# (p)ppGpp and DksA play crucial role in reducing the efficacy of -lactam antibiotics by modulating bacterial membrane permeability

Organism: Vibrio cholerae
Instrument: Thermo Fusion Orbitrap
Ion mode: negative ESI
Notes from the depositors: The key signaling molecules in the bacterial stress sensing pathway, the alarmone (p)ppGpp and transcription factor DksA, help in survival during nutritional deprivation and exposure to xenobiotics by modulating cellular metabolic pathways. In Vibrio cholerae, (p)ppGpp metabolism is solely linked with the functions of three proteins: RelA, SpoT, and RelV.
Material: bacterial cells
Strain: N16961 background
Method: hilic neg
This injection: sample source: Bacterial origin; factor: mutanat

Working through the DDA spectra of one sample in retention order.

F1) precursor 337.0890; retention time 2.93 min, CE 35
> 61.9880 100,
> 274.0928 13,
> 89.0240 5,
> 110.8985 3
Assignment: Best ion formula, uncertain: C11H17N2O10-.
Peaks:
- 89.0240 C3H5O3-

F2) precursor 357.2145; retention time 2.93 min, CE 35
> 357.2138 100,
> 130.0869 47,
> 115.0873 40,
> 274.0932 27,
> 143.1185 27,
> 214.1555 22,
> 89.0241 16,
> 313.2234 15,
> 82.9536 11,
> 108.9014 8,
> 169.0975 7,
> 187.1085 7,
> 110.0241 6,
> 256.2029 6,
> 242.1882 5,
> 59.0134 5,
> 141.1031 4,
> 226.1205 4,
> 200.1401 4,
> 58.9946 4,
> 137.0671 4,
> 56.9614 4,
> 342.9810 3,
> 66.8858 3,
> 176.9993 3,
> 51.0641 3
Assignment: Ion C16H29N4O5-, likely [M-H]- of C16H30N4O5; structure open.
Peaks:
- 59.0134 C2H3O2-
- 89.0241 C3H5O3-
- 110.0241 C5H4NO2-
- 115.0873 C5H11N2O-
- 130.0869 C6H12NO2-
- 141.1031 C7H13N2O-
- 143.1185 C7H15N2O-
- 169.0975 C8H13N2O2-
- 187.1085 C8H15N2O3-
- 200.1401 C9H18N3O2-
- 214.1555 C10H20N3O2-
- 256.2029 C13H26N3O2-
- 313.2234 C15H29N4O3- (loss of CO2)
- 357.2138 precursor

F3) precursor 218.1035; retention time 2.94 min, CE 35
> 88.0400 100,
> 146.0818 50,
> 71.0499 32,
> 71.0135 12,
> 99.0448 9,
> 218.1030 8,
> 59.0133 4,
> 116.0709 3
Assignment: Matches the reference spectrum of pantothenic acid. Formula C9H17NO5, ion [M-H]-, structure CC(C)(CO)C(O)C(=O)NCCC(=O)O. Stereochemistry is not determined.
Peaks:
- 59.0133 C2H3O2- acetate or sugar cross-ring ion
- 71.0135 C3H3O2-
- 71.0499 C4H7O- (piece *C(C)(C)CO)
- 88.0400 C3H6NO2-
- 99.0448 C5H7O2-
- 116.0709 C5H10NO2-
- 146.0818 C6H12NO3- (piece *NC(=O)C(O)C(C)(C)CO)
- 218.1030 precursor

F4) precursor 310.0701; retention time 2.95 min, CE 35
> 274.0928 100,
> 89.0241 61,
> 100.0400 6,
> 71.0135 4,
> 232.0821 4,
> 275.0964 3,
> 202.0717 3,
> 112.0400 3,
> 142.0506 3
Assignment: Ion C11H17ClNO7-, likely [M+Cl]- of C11H17NO7; structure open.
Peaks:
- 71.0135 C3H3O2-
- 89.0241 C3H5O3-
- 100.0400 C4H6NO2-
- 274.0928 C11H16NO7- (loss of HCl)
Possible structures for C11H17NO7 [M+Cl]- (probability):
- CC(O)=NC1C2OCC(O2)C(O)C1OC(C)C(=O)O: 48%
- CC(=O)NC1C2COC(O2)C(O)C1OC(C)C(=O)O: 3%
- none of these: 49%

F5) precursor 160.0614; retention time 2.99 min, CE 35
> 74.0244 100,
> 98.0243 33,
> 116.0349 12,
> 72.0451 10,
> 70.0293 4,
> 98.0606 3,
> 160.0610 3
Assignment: C6H11NO4, [M-H]-, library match (level 2). SMILES CC(=O)NC(C(=O)O)C(C)O.
Peaks:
- 70.0293 C3H4NO- (loss of C3H6O3)
- 72.0451 C3H6NO- (loss of C3H4O3)
- 74.0244 C2H4NO2- glycinate
- 98.0243 C4H4NO2- (loss of C2H6O2)
- 116.0349 C4H6NO3- (loss of C2H4O)
- 160.0610 precursor

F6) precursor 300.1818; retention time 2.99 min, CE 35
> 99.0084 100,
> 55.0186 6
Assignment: Ion C15H26NO5-, likely [M-H]- of C15H27NO5; structure open.
Peaks:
- 55.0186 C3H3O-
- 99.0084 C4H3O3-

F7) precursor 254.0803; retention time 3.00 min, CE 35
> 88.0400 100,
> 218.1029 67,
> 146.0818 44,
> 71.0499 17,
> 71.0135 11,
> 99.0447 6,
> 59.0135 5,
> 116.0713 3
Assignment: Best structure, with high confidence: pantothenic acid, CC(C)(CO)C(O)C(=O)NCCC(=O)O (C9H17NO5, [M+Cl]-).
Peaks:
- 59.0135 C2H3O2- acetate or sugar cross-ring ion
- 71.0135 C3H3O2-
- 71.0499 C4H7O- (piece *C(C)(C)CO)
- 88.0400 C3H6NO2-
- 99.0447 C5H7O2-
- 146.0818 C6H12NO3- (piece *NC(=O)C(O)C(C)(C)CO)
- 218.1029 C9H16NO5- (loss of HCl)
Possible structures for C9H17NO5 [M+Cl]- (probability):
- pantothenic acid, CC(C)(CO)C(O)C(=O)NCCC(=O)O: 97%
- none of these: 3%

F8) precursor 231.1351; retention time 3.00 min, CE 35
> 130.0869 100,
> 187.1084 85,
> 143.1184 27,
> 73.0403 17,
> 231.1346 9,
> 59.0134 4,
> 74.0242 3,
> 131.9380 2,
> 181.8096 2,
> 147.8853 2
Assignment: Ion C10H19N2O4-, likely [M-H]- of C10H20N2O4; structure open.
Peaks:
- 59.0134 C2H3O2-
- 73.0403 C2H5N2O-
- 130.0869 C6H12NO2-
- 143.1184 C7H15N2O- (loss of C3H4O3)
- 187.1084 C8H15N2O3- (loss of C2H4O)
- 231.1346 precursor
Possible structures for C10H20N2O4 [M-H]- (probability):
- Threonylleucine, CC(C)CC(NC(=O)C(N)C(C)O)C(=O)O: 30%
- Thr-Ile, CCC(C)C(NC(=O)C(N)C(C)O)C(=O)O: 20%
- none of these: 50%

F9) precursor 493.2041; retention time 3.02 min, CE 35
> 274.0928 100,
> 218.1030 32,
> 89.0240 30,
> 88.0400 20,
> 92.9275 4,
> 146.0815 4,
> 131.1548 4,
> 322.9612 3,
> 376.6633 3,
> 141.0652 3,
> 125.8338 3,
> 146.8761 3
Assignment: Level 4: C20H33N2O12-.
Peaks:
- 88.0400 C3H6NO2-
- 89.0240 C3H5O3-
- 218.1030 C9H16NO5-
- 274.0928 C11H16NO7-

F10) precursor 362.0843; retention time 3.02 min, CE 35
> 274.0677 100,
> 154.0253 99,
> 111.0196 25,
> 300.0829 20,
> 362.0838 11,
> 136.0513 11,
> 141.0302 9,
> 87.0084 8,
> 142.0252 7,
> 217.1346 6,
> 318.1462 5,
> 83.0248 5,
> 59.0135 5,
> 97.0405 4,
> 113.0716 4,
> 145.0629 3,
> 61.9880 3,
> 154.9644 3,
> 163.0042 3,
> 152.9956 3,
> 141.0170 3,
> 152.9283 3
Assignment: Ion C12H16N3O10-, likely [M-H]- of C12H17N3O10; structure open.
Peaks:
- 59.0135 C2H3O2-
- 83.0248 C3H3N2O-
- 87.0084 C3H3O3-
- 111.0196 C4H3N2O2-
- 136.0513 C6H6N3O-
- 141.0302 C5H5N2O3-
- 142.0252 C4H4N3O3-
- 154.0253 C5H4N3O3-
- 274.0677 C9H12N3O7- (loss of C3H4O3)
- 300.0829 C11H14N3O7- (loss of CH2O3)
- 362.0838 precursor

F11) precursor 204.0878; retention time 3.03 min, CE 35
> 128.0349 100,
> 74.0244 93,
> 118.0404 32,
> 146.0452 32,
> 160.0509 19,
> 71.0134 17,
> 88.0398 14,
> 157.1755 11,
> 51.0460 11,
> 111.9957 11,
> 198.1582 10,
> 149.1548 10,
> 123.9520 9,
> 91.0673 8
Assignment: Ion C8H14NO5-, likely [M-H]- of C8H15NO5; structure open.
Peaks:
- 71.0134 C3H3O2-
- 74.0244 C2H4NO2-
- 88.0398 C3H6NO2-
- 128.0349 C5H6NO3- (loss of C3H8O2)
- 146.0452 C5H8NO4- (loss of C3H6O)

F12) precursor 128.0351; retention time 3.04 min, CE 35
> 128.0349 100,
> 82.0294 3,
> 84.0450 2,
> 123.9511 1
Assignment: The ion is C5H6NO3-.
Peaks:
- 82.0294 C4H4NO- (loss of CH2O2)
- 84.0450 C4H6NO- (loss of CO2)
- 128.0349 precursor

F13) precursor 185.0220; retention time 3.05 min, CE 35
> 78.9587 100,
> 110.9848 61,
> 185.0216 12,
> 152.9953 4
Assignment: The ion is C4H10O6P-. Likely class: Organic phosphoric acids and derivatives.
Peaks:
- 78.9587 O3P-
- 110.9848 CH4O4P- (loss of C3H6O2)
- 152.9953 C3H6O5P- (loss of CH4O)
- 185.0216 precursor

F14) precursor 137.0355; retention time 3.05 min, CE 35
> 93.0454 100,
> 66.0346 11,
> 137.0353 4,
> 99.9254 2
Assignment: Ion C6H5N2O2-, likely [M-H]- of C6H6N2O2; structure open.
Peaks:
- 66.0346 C4H4N- (loss of C2HNO2)
- 93.0454 C5H5N2- (loss of CO2)
- 137.0353 precursor
Possible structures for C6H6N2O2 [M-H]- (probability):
- Urocanic acid, O=C(O)C=Cc1cnc[nH]1: 26%
- 2-aminonicotinic acid, Nc1ncccc1C(=O)O: 8%
- 6-aminonicotinic acid, Nc1ccc(C(=O)O)cn1: 3%
- none of these: 63%

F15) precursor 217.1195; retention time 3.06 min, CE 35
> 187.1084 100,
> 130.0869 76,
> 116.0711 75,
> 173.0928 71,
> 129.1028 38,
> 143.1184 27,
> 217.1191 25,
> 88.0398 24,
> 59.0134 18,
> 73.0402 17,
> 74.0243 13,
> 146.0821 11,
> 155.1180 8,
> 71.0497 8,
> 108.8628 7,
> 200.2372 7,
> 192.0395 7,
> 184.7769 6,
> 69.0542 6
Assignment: The ion is C9H17N2O4-.
Peaks:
- 59.0134 C2H3O2-
- 71.0497 C4H7O-
- 73.0402 C2H5N2O-
- 74.0243 C2H4NO2-
- 88.0398 C3H6NO2-
- 116.0711 C5H10NO2-
- 129.1028 C6H13N2O- (loss of C3H4O3)
- 130.0869 C6H12NO2- (loss of C3H5NO2)
- 143.1184 C7H15N2O- (loss of C2H2O3)
- 146.0821 C6H12NO3- (loss of C3H5NO)
- 155.1180 C8H15N2O- (loss of CH2O3)
- 173.0928 C7H13N2O3- (loss of C2H4O)
- 187.1084 C8H15N2O3- (loss of CH2O)
- 217.1191 precursor

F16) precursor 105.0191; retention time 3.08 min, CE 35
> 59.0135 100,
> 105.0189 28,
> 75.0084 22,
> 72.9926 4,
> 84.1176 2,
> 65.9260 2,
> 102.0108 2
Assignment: Best ion formula, uncertain: C3H5O4-.
Peaks:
- 59.0135 C2H3O2- (loss of CH2O2)
- 75.0084 C2H3O3- (loss of CH2O)
- 105.0189 precursor

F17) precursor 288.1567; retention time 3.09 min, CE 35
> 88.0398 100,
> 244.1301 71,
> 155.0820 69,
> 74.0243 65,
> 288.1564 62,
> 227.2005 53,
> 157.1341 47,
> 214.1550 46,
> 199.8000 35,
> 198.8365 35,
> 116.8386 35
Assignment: Best ion formula, uncertain: C12H22N3O5-.
Peaks:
- 74.0243 C2H4NO2-
- 88.0398 C3H6NO2-
- 155.0820 C7H11N2O2-
- 157.1341 C8H17N2O-
- 214.1550 C10H20N3O2- (loss of C2H2O3)
- 244.1301 C10H18N3O4- (loss of C2H4O)
- 288.1564 precursor
Possible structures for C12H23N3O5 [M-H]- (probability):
- Thr-Val-Ala, CC(NC(=O)C(NC(=O)C(N)C(C)O)C(C)C)C(=O)O: 16%
- Leu-Ser-Ala, CC(C)CC(N)C(=O)NC(CO)C(=O)NC(C)C(=O)O: 9%
- Val-Thr-Ala, CC(NC(=O)C(NC(=O)C(N)C(C)C)C(C)O)C(=O)O: 7%
- Ile-Ser-Ala, CCC(C)C(N)C(=O)NC(CO)C(=O)NC(C)C(=O)O: 5%
- none of these: 63%

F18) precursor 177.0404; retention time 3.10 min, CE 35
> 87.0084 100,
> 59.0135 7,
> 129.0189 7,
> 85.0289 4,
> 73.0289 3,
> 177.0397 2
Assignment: C6H10O6, seen as [M-H]-. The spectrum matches 2-keto-3-deoxy-d-gluconic acid, C(C(=O)C(=O)O)C(O)C(O)CO (MSI level 2). Regioisomers cannot be ruled out by MS2.
Peaks:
- 59.0135 C2H3O2- acetate or sugar cross-ring ion
- 73.0289 C3H5O2-
- 85.0289 C4H5O2- (loss of C2H4O4)
- 87.0084 C3H3O3- (loss of C3H6O3)
- 129.0189 C5H5O4- (loss of CH4O2)
- 177.0397 precursor
